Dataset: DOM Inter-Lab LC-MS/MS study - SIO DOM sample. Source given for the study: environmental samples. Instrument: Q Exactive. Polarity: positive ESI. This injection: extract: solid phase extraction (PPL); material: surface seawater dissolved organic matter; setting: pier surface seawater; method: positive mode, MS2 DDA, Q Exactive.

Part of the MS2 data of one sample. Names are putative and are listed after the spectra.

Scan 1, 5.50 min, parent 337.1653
81.0700 21 C6H9+
83.0493 22 C5H7O+
93.0702 22 C7H9+
95.0858 25 C7H11+
97.0652 23 C6H9O+
99.0444 28 C5H7O2+
107.0858 34 C8H11+
109.0651 33 C7H9O+
109.1014 24 C8H13+
111.0443 21 C6H7O2+
119.0855 28 C9H11+
121.1014 24
123.0805 37
125.0599 22 C7H9O2+
125.0963 22 C8H13O+
133.1012 26 C10H13+
135.0804 22 C9H11O+
145.1012 24 C11H13+
149.0963 25 C10H13O+
159.1170 23 C12H15+
185.1318 23 C14H17+
227.1433 24 C16H19O+
231.1378 31 C15H19O2+
245.1542 35 C16H21O2+ (loss of C2H4O4)
255.1382 31 C17H19O2+ (loss of CH6O4)
259.1328 34 C16H19O3+ (loss of C2H6O3)
273.1488 61 C17H21O3+ (loss of CH2O2 + H2O)
277.1438 25 C16H21O4+ (loss of C2H4O2)
291.1587 53 C17H23O4+ (loss of CH2O2)
301.1439 59 C18H21O4+ (loss of 2 H2O)
301.1797 22
319.1542 100 C18H23O5+ (loss of H2O)
319.1922 27
319.2320 25
320.1561 24
337.1640 89 C18H25O6+ precursor
Scan 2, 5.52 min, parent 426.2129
59.0493 26 C3H7O+
83.0493 14 C5H7O+
95.0857 15 C7H11+
97.0653 18 C6H9O+
99.0444 12 C5H7O2+
103.0756 12 C5H11O2+
107.0859 15 C8H11+
109.0648 16 C7H9O+
109.1014 14 C8H13+
111.0443 11 C6H7O2+
111.0807 12 C7H11O+
113.0600 13 C6H9O2+
115.0755 11 C6H11O2+
119.0857 13 C9H11+
121.1013 13
123.0806 15
299.1649 16 C19H23O3+
303.1595 14 C18H23O4+
313.1440 15 C19H21O4+
317.1754 18 C19H25O4+
327.1594 31 C20H23O4+ (loss of CH9NO4)
331.1545 17 C19H23O5+ (loss of C2H9NO3)
345.1700 45 C20H25O5+ (loss of CH7NO3)
345.2075 13
349.1649 18 C19H25O6+ (loss of C2H7NO2)
355.1545 14 C21H23O5+ (loss of H9NO3)
355.1905 12
363.1421 17
363.1807 37 C20H27O6+ (loss of CH5NO2)
373.1644 52 C21H25O6+ (loss of 2 H2O + NH3)
373.2022 18
391.1359 17
391.1752 100 C21H27O7+ (loss of H2O + NH3)
391.2130 14
409.1461 16
409.1880 57
Scan 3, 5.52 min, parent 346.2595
71.0491 16 C4H7O+
81.0700 15 C6H9+
93.0702 21 C7H9+
95.0858 23 C7H11+
97.0650 23 C6H9O+
99.0443 19 C5H7O2+
99.0806 20 C6H11O+
105.0701 17 C8H9+
107.0858 30 C8H11+
109.0650 15 C7H9O+
109.1014 25 C8H13+
111.0807 15 C7H11O+
123.0805 33
125.0962 23 C8H13O+
127.0756 15 C7H11O2+
127.1118 35 C8H15O+
140.1068 35
141.0909 16 C8H13O2+
151.1119 16 C10H15O+
155.1066 29 C9H15O2+
158.1176 100 C8H16NO2+
175.1481 20 C13H19+
176.1281 64 C8H18NO3+
189.1273 17 C13H17O+
193.1586 48
211.1691 83 C13H23O2+
247.1691 21 C16H23O2+ (loss of C2H13NO3)
265.1799 20 C16H25O3+ (loss of C2H11NO2)
275.1643 20
275.2008 34 C18H27O2+ (loss of H9NO3)
293.1752 25
293.2112 48 C18H29O3+ (loss of 2 H2O + NH3)
311.1857 18
311.2221 99 C18H31O4+ (loss of H2O + NH3)
328.2485 54 C18H34NO4+ (loss of H2O)
328.2856 21
Scan 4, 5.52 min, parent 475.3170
57.0337 5 C3H5O+
75.0442 4 C3H7O2+
81.0700 2 C6H9+
83.0492 2 C5H7O+
87.0078 7 C3H3O3+
93.0702 2 C7H9+
95.0494 3 C6H7O+
95.0857 6 C7H11+
97.0651 3 C6H9O+
99.0442 3 C5H7O2+
105.0186 2 C3H5O4+
105.0702 2 C8H9+
107.0859 3 C8H11+
109.0652 3 C7H9O+
109.1012 3 C8H13+
110.0967 4 C7H12N+
119.0858 3 C9H11+
121.0651 2 C8H9O+
123.0805 5
133.1014 3 C10H13+
135.0804 2 C9H11O+
137.0960 2 C9H13O+
143.0339 17 C6H7O4+
161.0444 12 C6H9O5+
165.0913 2 C10H13O2+
171.1166 2 C13H15+
205.0535 4
223.0635 19 C14H9NO2+•
229.1581 2 C16H21O+
265.0741 6
276.1961 6 C17H26NO2+
309.2185 2 C17H29N2O3+
415.1418 7
457.1507 11
457.3062 12 C27H41N2O4+ (loss of H2O)
475.3166 100 C27H43N2O5+ precursor
Scan 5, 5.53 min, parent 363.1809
69.0336 13 C4H5O+
81.0700 18 C6H9+
83.0492 16 C5H7O+
93.0701 16 C7H9+
95.0858 21 C7H11+
97.0651 16 C6H9O+
99.0444 14 C5H7O2+
105.0702 14 C8H9+
107.0859 20 C8H11+
109.0651 17 C7H9O+
109.1014 13 C8H13+
119.0857 16 C9H11+
121.0647 12 C8H9O+
121.1014 14
123.0807 18
133.1011 14 C10H13+
135.0805 17 C9H11O+
145.1014 13 C11H13+
149.0598 13 C9H9O2+
149.0961 14 C10H13O+
151.0753 18 C9H11O2+
161.0957 13 C11H13O+
171.1167 14 C13H15+
191.0702 13 C11H11O3+
239.1437 12 C17H19O+
257.1530 20 C17H21O2+
271.1693 19 C18H23O2+ (loss of C2H4O4)
281.1538 19 C19H21O2+ (loss of CH6O4)
285.1490 21 C18H21O3+ (loss of C2H6O3)
299.1644 42 C19H23O3+ (loss of CH2O2 + H2O)
303.1594 43 C18H23O4+ (loss of C2H4O2)
317.1755 35 C19H25O4+ (loss of CH2O2)
327.1597 35 C20H23O4+ (loss of 2 H2O)
345.1331 15
345.1698 96 C20H25O5+ (loss of H2O)
363.1813 100 C20H27O6+ precursor
Scan 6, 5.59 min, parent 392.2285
55.0545 14 C4H7+
57.0338 16 C3H5O+
59.0493 13 C3H7O+
67.0543 15 C5H7+
69.0699 19 C5H9+
71.0491 12 C4H7O+
81.0700 18 C6H9+
83.0493 12 C5H7O+
93.0702 13 C7H9+
95.0494 11 C6H7O+
95.0857 25 C7H11+
97.0651 100 C6H9O+
99.0443 51 C5H7O2+
101.0601 49 C5H9O2+
107.0858 12 C8H11+
109.0650 46 C7H9O+
109.1015 17 C8H13+
111.0443 16 C6H7O2+
111.0806 21 C7H11O+
113.0600 68 C6H9O2+
115.0756 33 C6H11O2+
121.1013 15
123.0806 36
125.0599 12 C7H9O2+
127.0753 11 C7H11O2+
131.0703 24 C6H11O3+
137.0959 15 C9H13O+
157.0860 11 C8H13O3+
169.0860 27 C9H13O3+
329.1722 17
339.1588 11
346.1656 10
357.1320 12
357.1691 28
375.1431 18
375.1804 35
Scan 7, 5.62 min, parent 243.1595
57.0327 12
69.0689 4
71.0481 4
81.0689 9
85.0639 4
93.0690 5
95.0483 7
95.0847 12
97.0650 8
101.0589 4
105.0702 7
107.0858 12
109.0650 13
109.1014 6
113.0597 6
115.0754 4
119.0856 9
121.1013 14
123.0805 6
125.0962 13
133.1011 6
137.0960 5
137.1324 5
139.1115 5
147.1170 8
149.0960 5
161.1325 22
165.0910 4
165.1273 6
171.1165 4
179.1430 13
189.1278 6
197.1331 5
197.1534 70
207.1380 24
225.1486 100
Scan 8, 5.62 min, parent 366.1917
70.0651 22
81.0700 11 C6H9+
95.0857 12 C7H11+
97.0651 25 C6H9O+
99.0443 12 C5H7O2+
107.0858 12 C8H11+
109.0649 12 C7H9O+
109.1015 11 C8H13+
119.0857 11 C9H11+
121.1013 10
123.0804 11
125.0961 9 C8H13O+
134.0963 9
154.1226 84 C9H16NO+
169.0858 10 C9H13O3+
176.1433 24 C12H18N+
182.1535 9 C11H20NO+
197.1320 12 C15H17+
239.1440 9 C17H19O+
243.1380 17 C16H19O2+
257.1537 33 C17H21O2+
267.1378 9 C18H19O2+ (loss of CH9NO4)
271.1330 9 C17H19O3+ (loss of C2H9NO3)
285.1488 42 C18H21O3+ (loss of CH7NO3)
289.1435 13 C17H21O4+ (loss of C2H7NO2)
303.1591 65 C18H23O4+ (loss of CH5NO2)
313.1436 25 C19H21O4+ (loss of 2 H2O + NH3)
313.1799 11
331.1543 81 C19H23O5+ (loss of H2O + NH3)
331.1907 21
348.1859 12
348.2635 13
349.1279 14
349.1650 100 C19H25O6+ (loss of NH3)
349.2015 11
366.1873 38 C19H28NO6+ precursor
Scan 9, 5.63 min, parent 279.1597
57.0337 10 C3H5O+
59.0493 31 C3H7O+
69.0698 9 C5H9+
81.0700 11 C6H9+
87.0806 19 C5H11O+
93.0701 10 C7H9+
95.0493 10 C6H7O+
95.0857 13 C7H11+
107.0857 10 C8H11+
109.0649 11 C7H9O+
109.1014 11 C8H13+
111.0442 23 C6H7O2+
119.0856 9 C9H11+
121.1012 9
123.0804 11
125.0595 11 C7H9O2+
133.1011 12 C10H13+
135.0440 10 C8H7O2+
135.0801 9 C9H11O+
139.0751 9 C8H11O2+
145.1012 10 C11H13+
149.0960 10 C10H13O+
159.1168 10 C12H15+
173.1323 10 C13H17+
177.0909 10 C11H13O2+
215.1430 14 C15H19O+ (loss of CH2O2 + H2O)
219.1379 30 C14H19O2+ (loss of C2H4O2)
221.1172 11 C13H17O3+ (loss of C3H6O)
223.1692 12 C14H23O2+ (loss of C2O2)
233.1536 26 C15H21O2+ (loss of CH2O2)
237.1484 13 C14H21O3+ (loss of C2H2O)
243.1378 13 C16H19O2+ (loss of 2 H2O)
251.1642 47 C15H23O3+ (loss of CO)
261.1126 13
261.1483 100 C16H21O3+ (loss of H2O)
279.1589 85 C16H23O4+ precursor
Scan 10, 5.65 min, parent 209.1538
67.0542 6 C5H7+
69.0698 5 C5H9+
71.0491 4 C4H7O+
81.0699 2
83.0492 2
85.0648 2
93.0700 4
95.0493 1
95.0857 2
97.0650 2
105.0700 1
107.0858 5 C8H11+
109.0653 1
109.1013 100 C8H13+
111.0441 1
113.0598 2
121.1012 8
123.0806 1
127.1116 8 C8H15O+ (loss of C5H6O)
131.0853 1
133.1010 4 C10H13+ (loss of C3H8O2)
135.0803 3
145.1012 1
147.1167 2
149.0961 4 C10H13O+ (loss of C3H8O)
149.1324 13 C11H17+ (loss of C2H4O2)
151.0754 1
151.1116 5 C10H15O+ (loss of C3H6O)
163.1116 2
167.1064 1
167.1429 1
173.1323 5 C13H17+ (loss of 2 H2O)
191.1064 3
191.1426 11 C13H19O+ (loss of H2O)
209.1522 6 C13H21O2+ precursor
Scan 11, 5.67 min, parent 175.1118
55.0181 2 C3H3O+
55.0545 1 C4H7+
59.0493 1
67.0542 4 C5H7+
69.0335 1
69.0700 1 C5H9+
79.0543 3 C6H7+ (loss of C6H8O)
81.0700 7 C6H9+ (loss of C6H6O)
83.0858 2 C6H11+ (loss of C6H4O)
88.0217 2
91.0544 8 C7H7+ (loss of C5H8O)
93.0701 9 C7H9+ (loss of C5H6O)
95.0494 1 C6H7O+ (loss of C6H8)
95.0857 4 C7H11+ (loss of C5H4O)
97.0651 2 C6H9O+ (loss of C6H6)
105.0702 9 C8H9+ (loss of C4H6O)
107.0495 1
107.0858 3 C8H11+ (loss of C4H4O)
109.0648 1 C7H9O+ (loss of C5H6)
109.1014 1
115.0545 1 C9H7+ (loss of C3H8O)
117.0701 1 C9H9+ (loss of C3H6O)
119.0856 16 C9H11+ (loss of C3H4O)
121.0649 1
129.0699 6 C10H9+ (loss of C2H6O)
130.0322 2
131.0855 5 C10H11+ (loss of C2H4O)
133.0651 2 C9H9O+ (loss of C3H6)
133.1011 14 C10H13+ (loss of C2H2O)
142.0776 2 C11H10+•
145.1015 1
147.0806 5 C10H11O+ (loss of C2H4)
147.1168 14 C11H15+ (loss of CO)
157.1012 24 C12H13+ (loss of H2O)
160.0889 1
175.1116 100 C12H15O+ precursor
Scan 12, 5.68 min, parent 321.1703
81.0700 8 C6H9+
91.0545 16 C7H7+
93.0701 9 C7H9+
95.0494 9 C6H7O+
95.0857 12 C7H11+
97.0650 11 C6H9O+
99.0442 9 C5H7O2+
107.0858 12 C8H11+
109.0650 13 C7H9O+
111.0807 13 C7H11O+
119.0857 9 C9H11+
121.1013 9
123.0805 12
133.1013 9 C10H13+
135.0803 9 C9H11O+
139.0752 20 C8H11O2+
145.1012 10 C11H13+
151.0754 10 C9H11O2+
157.0856 16 C8H13O3+
161.0962 10 C11H13O+
171.1165 9 C13H15+
173.0961 9 C12H13O+
173.1325 8 C13H17+
187.1114 9 C13H15O+
201.1277 8 C14H17O+
215.1433 9 C15H19O+
235.1326 9 C14H19O3+ (loss of C4H6O2)
243.1384 13 C16H19O2+ (loss of C2H6O3)
257.1529 21 C17H21O2+ (loss of CH2O2 + H2O)
261.1480 19 C16H21O3+ (loss of C2H4O2)
275.1277 9 C16H19O4+ (loss of C2H6O)
275.1635 20 C17H23O3+ (loss of CH2O2)
285.1476 20 C18H21O3+ (loss of 2 H2O)
303.1229 12
303.1586 46 C18H23O4+ (loss of H2O)
321.1693 100 C18H25O5+ precursor

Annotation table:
1 (337.1653): Ion formula C18H25O6+; adduct and structure open.
2 (426.2129): Likely formula C21H28O8 ([M+NH4]+, ion C21H32NO8+).
3 (346.2595): Ion formula C18H36NO5+; adduct and structure open.
4 (475.3170): Precursor ion composition C27H43N2O5+; no structure assigned.
5 (363.1809): Ion formula C20H27O6+; adduct and structure open.
6 (392.2285): Likely formula C18H30O8 ([M+NH4]+, ion C18H34NO8+).
7 (243.1595): Unassigned.
8 (366.1917): Ion formula C19H28NO6+; adduct and structure open.
9 (279.1597): Ion formula C16H23O4+; adduct and structure open. (p = 0.99)
10 (209.1538): Ion formula C13H21O2+; adduct and structure open. (p = 1.00)
11 (175.1118): Ion formula C12H15O+; adduct and structure open. Possibly formed in the source. (p = 1.00)
12 (321.1703): Likely formula C18H24O5 ([M+H]+, ion C18H25O5+).
